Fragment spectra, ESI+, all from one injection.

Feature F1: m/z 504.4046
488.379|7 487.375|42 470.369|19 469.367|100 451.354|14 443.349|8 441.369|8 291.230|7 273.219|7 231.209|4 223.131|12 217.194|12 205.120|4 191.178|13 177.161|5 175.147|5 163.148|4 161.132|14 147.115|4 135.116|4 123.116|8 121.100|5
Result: C31H54NO4+; most likely C31H50O4 as [M+NH4]+. No structure assigned. Retention time: 718 s.

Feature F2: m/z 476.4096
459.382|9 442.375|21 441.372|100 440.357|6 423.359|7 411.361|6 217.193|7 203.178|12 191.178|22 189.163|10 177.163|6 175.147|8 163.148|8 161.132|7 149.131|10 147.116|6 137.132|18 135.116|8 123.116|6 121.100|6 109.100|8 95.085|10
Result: Fragments: 441.372 C30H49O2+, 203.178 C15H23+, 191.178 C14H23+, 189.163 C14H21+, 137.132 C10H17+, 95.085 C7H11+. Ion formula C30H54NO3+; adduct and structure open. Retention time: 735 s.

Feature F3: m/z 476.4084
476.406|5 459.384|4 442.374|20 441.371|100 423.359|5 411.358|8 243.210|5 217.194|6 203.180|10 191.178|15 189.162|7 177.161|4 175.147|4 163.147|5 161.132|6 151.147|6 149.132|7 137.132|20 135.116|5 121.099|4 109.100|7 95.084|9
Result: Assigned ions: 441.371 C30H49O2+, 191.178 C14H23+, 137.132 C10H17+, 95.084 C7H11+. Ion formula C30H54NO3+; adduct and structure open. Retention time: 731 s.

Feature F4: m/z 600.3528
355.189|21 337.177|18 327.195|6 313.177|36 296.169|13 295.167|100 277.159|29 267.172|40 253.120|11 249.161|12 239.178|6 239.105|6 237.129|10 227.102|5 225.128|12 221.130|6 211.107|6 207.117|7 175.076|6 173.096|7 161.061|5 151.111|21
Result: C34H50NO8+; most likely C34H46O8 as [M+NH4]+. No structure assigned. Likely class: Prenol lipids. Retention time: 729 s.

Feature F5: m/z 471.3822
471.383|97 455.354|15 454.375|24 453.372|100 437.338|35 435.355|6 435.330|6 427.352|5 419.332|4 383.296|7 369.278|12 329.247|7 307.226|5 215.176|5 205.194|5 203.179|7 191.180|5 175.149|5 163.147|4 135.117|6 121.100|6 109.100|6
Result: Main product ions: 453.372 C31H49O2+, 437.338 C30H45O2+, 369.278 C25H37O2+. C31H51O3+; most likely C31H50O3 as [M+H]+. No structure assigned. Retention time: 727 s.

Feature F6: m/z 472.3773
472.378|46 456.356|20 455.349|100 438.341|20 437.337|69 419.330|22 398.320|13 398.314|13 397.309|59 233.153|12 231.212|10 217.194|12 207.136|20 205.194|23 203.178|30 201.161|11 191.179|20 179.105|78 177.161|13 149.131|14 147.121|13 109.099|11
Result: Ion formula C30H50NO3+; adduct and structure open. Retention time: 734 s.
Possible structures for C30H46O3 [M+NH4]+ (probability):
Abruslactone A, CC12CC(OC1=O)C1(C)CCC3(C)C(=CCC4C5(C)CCC(O)C(C)(C)C5CCC43C)C1C2: 0.15
3alpha-hydroxyolean-11-en-28,13beta-olide, CC1(C)CCC23CCC4(C)C5(C)CCC6C(C)(C)C(O)CCC6(C)C5C=CC4(OC2=O)C3C1: 0.11
C=C(C)C1C2CC3(CCC4(C)C(CCC5C6(C)CCC(O)C(C)(C)C6CCC54C)C13)C(=O)O2: 0.04
something else: 0.70

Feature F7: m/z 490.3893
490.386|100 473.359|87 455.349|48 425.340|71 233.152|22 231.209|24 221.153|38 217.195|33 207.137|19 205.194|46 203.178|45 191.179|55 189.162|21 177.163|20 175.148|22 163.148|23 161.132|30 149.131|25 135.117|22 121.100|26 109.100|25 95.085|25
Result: Fragment formulas: 473.359 C30H49O4+, 425.340 C29H45O2+, 191.179 C14H23+. Ion formula C30H52NO4+; adduct and structure open. Retention time: 735 s.

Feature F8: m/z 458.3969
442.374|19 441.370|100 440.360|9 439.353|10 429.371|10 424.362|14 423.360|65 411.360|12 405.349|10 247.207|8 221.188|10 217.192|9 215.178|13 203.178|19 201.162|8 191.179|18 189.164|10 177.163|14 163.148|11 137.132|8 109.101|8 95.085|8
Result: C30H52NO2+; most likely C30H48O2 as [M+NH4]+. No structure assigned. Retention time: 732 s.

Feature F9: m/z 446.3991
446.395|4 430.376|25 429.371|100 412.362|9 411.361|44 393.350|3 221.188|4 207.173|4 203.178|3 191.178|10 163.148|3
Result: Ion formula C29H52NO2+; adduct and structure open. Retention time: 717 s.

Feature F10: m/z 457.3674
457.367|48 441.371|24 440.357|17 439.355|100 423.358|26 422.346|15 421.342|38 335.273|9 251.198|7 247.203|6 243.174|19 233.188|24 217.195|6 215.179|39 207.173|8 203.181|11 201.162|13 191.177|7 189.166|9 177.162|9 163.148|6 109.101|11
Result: Peaks explained: 439.355 C30H47O2+, 421.342 C30H45O+, 233.188 C16H25O+, 215.179 C16H23+. Ion formula C30H49O3+; adduct and structure open. Retention time: 728 s.

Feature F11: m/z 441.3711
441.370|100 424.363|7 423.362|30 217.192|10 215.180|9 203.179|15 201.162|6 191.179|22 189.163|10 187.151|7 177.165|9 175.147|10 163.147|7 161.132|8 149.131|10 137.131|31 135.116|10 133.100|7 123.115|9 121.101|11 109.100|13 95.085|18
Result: Ion formula C30H49O2+; adduct and structure open. Likely class: Prenol lipids. Retention time: 732 s.

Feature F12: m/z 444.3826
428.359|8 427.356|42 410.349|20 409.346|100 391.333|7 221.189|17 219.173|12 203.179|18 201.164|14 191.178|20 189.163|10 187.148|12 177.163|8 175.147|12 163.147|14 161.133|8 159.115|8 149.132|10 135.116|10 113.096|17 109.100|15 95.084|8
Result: Assigned ions: 427.356 C29H47O2+, 409.346 C29H45O+, 203.179 C15H23+, 191.178 C14H23+. Ion formula C29H50NO2+; adduct and structure open. Retention time: 726 s.

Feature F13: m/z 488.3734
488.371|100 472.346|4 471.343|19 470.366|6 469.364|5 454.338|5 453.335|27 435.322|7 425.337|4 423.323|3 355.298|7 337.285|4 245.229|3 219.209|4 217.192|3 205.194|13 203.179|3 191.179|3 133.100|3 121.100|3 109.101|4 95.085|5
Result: Assigned ions: 471.343 C30H47O4+, 453.335 C30H45O3+, 435.322 C30H43O2+, 205.194 C15H25+. Ion formula C30H50NO4+; adduct and structure open. Retention time: 737 s.

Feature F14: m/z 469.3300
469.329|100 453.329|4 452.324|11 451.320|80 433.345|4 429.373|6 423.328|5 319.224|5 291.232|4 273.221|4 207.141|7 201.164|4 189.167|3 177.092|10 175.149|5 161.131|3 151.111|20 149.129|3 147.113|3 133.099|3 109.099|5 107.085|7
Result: Ion formula C30H45O4+; adduct and structure open. Retention time: 721 s.

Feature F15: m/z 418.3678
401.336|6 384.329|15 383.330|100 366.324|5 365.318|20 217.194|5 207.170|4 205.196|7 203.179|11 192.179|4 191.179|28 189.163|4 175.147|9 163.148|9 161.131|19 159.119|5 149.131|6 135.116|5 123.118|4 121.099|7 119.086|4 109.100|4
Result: C27H48NO2+; most likely C27H44O2 as [M+NH4]+. No structure assigned. Retention time: 720 s.

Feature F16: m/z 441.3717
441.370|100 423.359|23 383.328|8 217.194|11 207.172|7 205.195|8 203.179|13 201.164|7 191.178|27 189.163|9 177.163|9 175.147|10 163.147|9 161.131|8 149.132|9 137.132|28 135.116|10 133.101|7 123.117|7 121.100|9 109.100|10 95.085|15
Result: Assigned ions: 191.178 C14H23+, 137.132 C10H17+. Ion formula C30H49O2+; adduct and structure open. Likely class: Prenol lipids. Retention time: 734 s.

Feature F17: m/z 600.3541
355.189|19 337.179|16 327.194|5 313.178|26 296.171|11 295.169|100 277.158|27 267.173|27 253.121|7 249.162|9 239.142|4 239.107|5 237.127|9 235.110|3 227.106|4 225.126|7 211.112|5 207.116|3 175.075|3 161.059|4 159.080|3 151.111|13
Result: C34H50NO8+; most likely C34H46O8 as [M+NH4]+. No structure assigned. Likely class: Prenol lipids. Retention time: 736 s.

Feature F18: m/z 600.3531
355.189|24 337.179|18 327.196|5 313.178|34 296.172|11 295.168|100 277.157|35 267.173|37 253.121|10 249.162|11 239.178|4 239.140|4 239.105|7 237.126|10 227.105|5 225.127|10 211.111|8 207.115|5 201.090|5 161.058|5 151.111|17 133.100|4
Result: C34H50NO8+; most likely C34H46O8 as [M+NH4]+. No structure assigned. Likely class: Prenol lipids. Retention time: 734 s.

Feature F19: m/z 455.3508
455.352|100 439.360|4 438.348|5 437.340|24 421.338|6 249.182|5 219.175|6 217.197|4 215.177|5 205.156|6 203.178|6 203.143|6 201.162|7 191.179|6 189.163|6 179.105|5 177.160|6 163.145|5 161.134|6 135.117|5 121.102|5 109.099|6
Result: Ion formula C30H47O3+; adduct and structure open. Retention time: 722 s.

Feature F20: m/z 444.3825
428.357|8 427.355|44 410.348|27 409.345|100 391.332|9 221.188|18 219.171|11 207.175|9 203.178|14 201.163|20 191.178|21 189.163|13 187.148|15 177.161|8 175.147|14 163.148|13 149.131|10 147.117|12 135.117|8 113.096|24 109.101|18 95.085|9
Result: Main product ions: 427.355 C29H47O2+, 409.345 C29H45O+, 221.188 C15H25O+, 201.163 C15H21+, 191.178 C14H23+, 113.096 C7H13O+. Ion formula C29H50NO2+; adduct and structure open. Retention time: 723 s.

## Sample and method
Source: Euphorbia myrsinites
Acquired on: Maxis II q-TOF
Preparation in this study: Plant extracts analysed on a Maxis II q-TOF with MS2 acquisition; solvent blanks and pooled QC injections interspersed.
Project: Various plant parts
Keywords: Euphorbia, LC-MS
Repository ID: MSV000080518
